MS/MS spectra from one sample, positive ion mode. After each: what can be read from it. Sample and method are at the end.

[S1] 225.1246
m/z 179.1185   100 C10H15N2O+; 207.1135   42 C11H15N2O2+; 225.1241   34 C11H17N2O3+ (precursor); 121.0654   26 C8H9O+; 180.1025   19 C10H14NO2+; 120.0814   9 C8H10N+; 138.0918   7 C8H12NO+; 162.0919   6 C10H12NO+; 161.1080   5 C10H13N2+; 163.0734   5
Assignment: Ion C11H17N2O3+, likely [M+H]+ of C11H16N2O3; structure open. RT 2.5 min.
Possible structures for C11H16N2O3 [M+H]+ (probability): O=C1C2CCCN2C(=O)C2(O)CCCCN12 (in silico) 6%; O=C1C2CCCCN2C(=O)C2(O)CCCN12 (in silico) 6%; not listed 88%

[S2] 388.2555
m/z 89.0606   100 C4H9O2+ (*CCOCCO); 133.0865   68 C6H13O3+ (*CCOCCOCCO); 371.2290   31 C16H35O9+; 177.1129   21 C8H17O4+ (*CCOCCOCCOCCO); 87.0449   4; 221.1392   4; 283.1760   3; 327.2022   3
Assignment: Best structure, with high confidence: Octaethylene glycol, OCCOCCOCCOCCOCCOCCOCCOCCO (C16H34O9, [M+NH4]+). Likely class: Organooxygen compounds. RT 2.7 min.
Possible structures for C16H34O9 [M+NH4]+ (probability): Octaethylene glycol, OCCOCCOCCOCCOCCOCCOCCOCCO 92%; not listed 8%

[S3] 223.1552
m/z 89.0606   100 C4H9O2+; 117.0917   89 C6H13O2+; 205.0836   38; 133.0865   27 C6H13O3+; 195.1128   16; 205.0482   15; 205.1372   14; 177.0551   12; 199.9977   12; 176.9820   12
Assignment: Ion C10H23O5+, likely [M+H]+ of C10H22O5; structure open. RT 2.6 min.
Possible structures for C10H22O5 [M+H]+ (probability): Tetraglyme, COCCOCCOCCOCCOC 25%; 3,6,9,12-Tetraoxatetradecan-1-ol, CCOCCOCCOCCOCCO 7%; not listed 68%

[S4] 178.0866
m/z 160.0762   100 C10H10NO+; 132.0813   37 C9H10N+; 132.0450   17 C8H6NO+; 178.0868   14 C10H12NO2+ (precursor); 118.0658   7 C8H8N+; 142.0657   6 C10H8N+; 115.0548   2
Assignment: Composition C10H12NO2+; not identified further. RT 2.6 min.

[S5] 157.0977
m/z 86.0973   100 C5H12N+; 129.1029   61 C6H13N2O+; 157.0977   27 C7H13N2O2+ (precursor)
Assignment: Ion C7H13N2O2+, likely [M+H]+ of C7H12N2O2; structure open. RT 2.6 min.

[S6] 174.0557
m/z 146.0607   100 C9H8NO+; 174.0557   36 C10H8NO2+ (precursor); 100.0766   24; 90.0559   21; 90.0923   10; 85.0657   10; 132.0450   7 C8H6NO+; 118.0658   7 C8H8N+; 128.0500   6 C9H6N+; 139.0578   3
Assignment: Composition C10H8NO2+; not identified further. Another ion of the same compound would help confirm this. RT 2.5 min.

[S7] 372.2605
m/z 89.0606   100 C4H9O2+; 133.0865   100 C6H13O3+; 327.2024   96 C14H31O8+; 177.1128   30 C8H17O4+; 372.2607   16 C16H38NO8+ (precursor); 283.1761   6 C12H27O7+; 239.1500   5 C10H23O6+; 221.1393   5; 87.0450   2
Assignment: Ion C16H38NO8+, likely [M+NH4]+ of C16H34O8; structure open. RT 2.5 min.
Possible structures for C16H34O8 [M+NH4]+ (probability): CCOCCOCCOCCOCCOCCOCCOCCO 20%; not listed 80%

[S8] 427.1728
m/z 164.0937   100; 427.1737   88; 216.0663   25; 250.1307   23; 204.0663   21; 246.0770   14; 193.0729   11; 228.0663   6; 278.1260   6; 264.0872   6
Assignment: Unknown. RT 2.6 min.

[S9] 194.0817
m/z 166.0870   100 C9H12NO2+; 87.0450   61 C4H7O2+; 108.0452   52 C6H6NO+; 136.0763   46 C8H10NO+; 194.0819   35 C10H12NO3+ (precursor); 148.0764   20 C9H10NO+; 80.0504   14 C5H6N+; 176.0712   10 C10H10NO2+; 164.0712   10 C9H10NO2+; 134.0605   8 C8H8NO+
Assignment: Composition C10H12NO3+; not identified further. RT 2.6 min.
Possible structures (probability): 4-[2-formyl-5-(hydroxymethyl)pyrrol-1-yl]butanoic acid, O=Cc1ccc(CO)n1CCCC(=O)O as [M+H-H2O]+ 19%; CCC1C(=O)OCc2ccc(C=O)n21 as [M+H]+ 4%; not listed 77%

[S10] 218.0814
m/z 218.0820   100 C12H12NO3+ (precursor); 172.0764   97 C11H10NO+; 200.0714   94 C12H10NO2+; 174.0921   20 C11H12NO+; 173.1181   14; 183.1025   10; 109.1020   8; 155.1072   7; 186.1031   7; 177.0507   7
Assignment: Composition C12H12NO3+; not identified further. RT 2.6 min.

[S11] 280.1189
m/z 160.0763   100 C10H10NO+; 262.1083   49 C14H16NO4+; 130.0328   35; 178.0870   31 C10H12NO2+; 280.1194   27 C14H18NO5+ (precursor); 202.0870   19 C12H12NO2+; 132.0815   12 C9H10N+; 164.0938   11; 244.0975   6 C14H14NO3+; 132.0449   6 C8H6NO+
Assignment: Composition C14H18NO5+; not identified further. RT 2.6 min.

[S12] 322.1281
m/z 160.0763   100 C10H10NO+; 178.0869   60 C10H12NO2+; 304.1186   42 C16H18NO5+; 97.0292   37 C5H5O2+; 164.0938   27; 322.1262   26; 286.1077   18; 180.0888   16; 132.0813   14 C9H10N+; 81.0345   13 C5H5O+
Assignment: Composition C16H20NO6+; not identified further. RT 2.6 min.

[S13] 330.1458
m/z 312.1353   100 C17H18N3O3+; 175.0873   97 C10H11N2O+; 284.1404   84 C16H18N3O2+; 82.0660   62 C5H8N+; 294.1246   58 C17H16N3O2+; 179.0822   25 C9H11N2O2+; 167.0822   23 C8H11N2O2+; 158.0606   19 C10H8NO+; 157.0766   16 C10H9N2+; 239.1187   15 C15H15N2O+
Assignment: Ion C17H20N3O4+, likely [M+H]+ of C17H19N3O4; structure open. RT 2.5 min.

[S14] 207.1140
m/z 179.1186   100 C10H15N2O+; 207.1136   40 C11H15N2O2+ (precursor); 82.0661   11 C5H8N+; 148.0763   4; 189.1034   4; 110.0607   4; 165.1027   3
Assignment: Composition C11H15N2O2+; not identified further. RT 2.5 min.

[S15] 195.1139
m/z 195.1134   100 C10H15N2O2+ (precursor); 177.1028   14 C10H13N2O+; 149.1078   10 C9H13N2+; 178.0867   9 C10H12NO2+; 165.0888   4; 150.1155   2 C9H14N2+•; 136.1001   2 C8H12N2+•; 135.0920   2 C8H11N2+; 151.1233   1 C9H15N2+; 153.1025   1 C8H13N2O+
Assignment: Composition C10H15N2O2+; not identified further. RT 2.5 min.
Possible structures for C10H14N2O2 [M+H]+ (probability): 3-ethyl-4-(1H-imidazol-5-ylmethyl)oxolan-2-one, CCC1C(=O)OCC1Cc1cnc[nH]1 11%; Laccarin, CC(O)=C1C(O)=NC2C1=NCCC2C 7%; 3-(4,5,6,7-tetrahydro-1H-benzimidazol-2-yl)propanoic acid, O=C(O)CCc1nc2c([nH]1)CCCC2 4%; not listed 78%

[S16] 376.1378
m/z 376.1373   100 C17H23NNaO7+ (precursor); 344.1113   70 C16H19NNaO6+; 272.0901   12 C13H15NNaO4+; 200.0694   5 C10H11NNaO2+; 344.0714   5; 170.0817   4 C8H12NO3+; 164.0940   4; 193.0872   4 C11H13O3+; 358.1271   4 C17H21NNaO6+; 244.1337   3 C15H18NO2+
Assignment: Tentative composition C17H23NNaO7+. RT 2.5 min.

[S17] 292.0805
m/z 292.0800   100 C12H15NNaO6+ (precursor); 160.0375   99 C7H7NNaO2+; 160.0761   6 C10H10NO+; 155.0320   5 C5H8NaO4+; 178.0870   5 C10H12NO2+; 113.0604   4 C6H9O2+; 182.0857   4; 274.1077   3; 260.0913   3; 164.0939   3
Assignment: Ion C12H15NNaO6+, likely [M+Na]+ of C12H15NO6; structure open. RT 2.5 min.
Possible structures for C12H15NO6 [M+Na]+ (probability): Nc1ccccc1C(=O)OC1OC(CO)C(O)C1O 11%; not listed 89%

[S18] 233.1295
m/z 233.1293   100 C13H17N2O2+ (precursor); 120.0816   48 C8H10N+; 147.0923   22 C9H11N2+; 86.0610   14 C4H8NO+; 131.0498   11 C9H7O+; 216.1029   9 C13H14NO2+; 87.0450   6 C4H7O2+; 188.1282   4; 215.1193   4 C13H15N2O+; 215.0861   3
Assignment: Ion C13H17N2O2+, likely [M+H]+ of C13H16N2O2; structure open. RT 2.6 min.
Possible structures for C13H16N2O2 [M+H]+ (probability): NC(Cc1ccccc1)C(=O)N1CCCC1=O (in silico) 9%; 3-benzyl-1,6-dimethylpiperazine-2,5-dione, CC1C(=O)NC(Cc2ccccc2)C(=O)N1C 4%; not listed 87%

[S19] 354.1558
m/z 160.0764   100 C10H10NO+; 178.0870   71 C10H12NO2+; 336.1454   68 C17H22NO6+; 304.1190   41 C16H18NO5+; 111.0448   24 C6H7O2+; 97.0293   24 C5H5O2+; 318.1348   22 C17H20NO5+; 286.1084   18 C16H16NO4+; 214.0871   17; 132.0815   12 C9H10N+
Assignment: Ion C17H24NO7+, likely [M+H]+ of C17H23NO7; structure open. RT 2.6 min.

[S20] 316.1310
m/z 298.1196   100 C16H16N3O3+; 146.0607   41 C9H8NO+; 253.0982   37 C15H13N2O2+; 132.0450   29 C8H6NO+; 270.1245   21 C15H16N3O2+; 252.1143   17 C15H14N3O+; 87.0449   16 C4H7O2+; 173.0718   16 C10H9N2O+; 149.0241   15 C8H5O3+; 130.0658   12 C9H8N+
Assignment: Ion C16H18N3O4+, likely [M+H]+ of C16H17N3O4; structure open. RT 2.6 min.
Possible structures for C16H17N3O4 [M+H]+ (probability): Asperochramide D, O=C1NC(CC2(O)C(=O)Nc3ccccc32)C(=O)N2CCCC12 34%; O=C1C2CC3(O)c4cccc(O)c4NC3N2C(=O)C2CCCN12 (in silico) 3%; not listed 63%

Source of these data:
Organism: Epicoccum nigrum
MS platform: Q Exactive
Preparation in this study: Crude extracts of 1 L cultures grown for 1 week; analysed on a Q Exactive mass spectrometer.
Study design: Crude extracts of fungal and bacterial strains isolated from citrus trees under high citrus greening (HLB) pressure were profiled by LC-MS. All strains inhibited Liberibacter crescens in vitro. The design has no replicated comparison groups.
Sample: material: crude extract of culture; strain: cf0051; setting: dark; time: 1 week
Project: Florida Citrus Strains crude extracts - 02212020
